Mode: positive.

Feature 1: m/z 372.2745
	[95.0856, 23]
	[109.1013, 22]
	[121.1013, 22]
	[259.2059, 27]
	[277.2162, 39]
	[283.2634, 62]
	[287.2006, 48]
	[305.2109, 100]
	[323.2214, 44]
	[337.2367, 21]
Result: Main product ions: 305.2109 C19H29O3+, 283.2634 C18H35O2+. Likely formula C20H34O5 ([M+NH4]+, ion C20H38NO5+). Estimated probability 1.00. tR 10.1 min.

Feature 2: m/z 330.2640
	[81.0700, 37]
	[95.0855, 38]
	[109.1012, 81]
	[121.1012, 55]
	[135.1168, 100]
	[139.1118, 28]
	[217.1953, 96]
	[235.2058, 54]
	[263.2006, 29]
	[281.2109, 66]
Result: Peaks explained: 281.2109 C17H29O3+, 235.2058 C16H27O+, 217.1953 C16H25+, 135.1168 C10H15+, 121.1012 C9H13+, 109.1012 C8H13+. Ion formula C18H36NO4+; adduct and structure open. Estimated probability 1.00. tR 10.1 min.

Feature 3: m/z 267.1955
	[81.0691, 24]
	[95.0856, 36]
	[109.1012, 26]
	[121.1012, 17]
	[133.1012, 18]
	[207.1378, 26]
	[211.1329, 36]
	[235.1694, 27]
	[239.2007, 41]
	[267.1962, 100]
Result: Main product ions: 239.2007 C15H27O2+, 211.1329 C12H19O3+, 95.0856 C7H11+. Ion formula C16H27O3+; adduct and structure open. Estimated probability 1.00. tR 10.1 min.

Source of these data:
Mass spectrometer: Q Exactive
Study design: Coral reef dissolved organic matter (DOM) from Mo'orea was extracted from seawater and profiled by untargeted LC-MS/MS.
Method: Q Exactive LC-MS/MS, PPL extract
Run type: standard
Dataset: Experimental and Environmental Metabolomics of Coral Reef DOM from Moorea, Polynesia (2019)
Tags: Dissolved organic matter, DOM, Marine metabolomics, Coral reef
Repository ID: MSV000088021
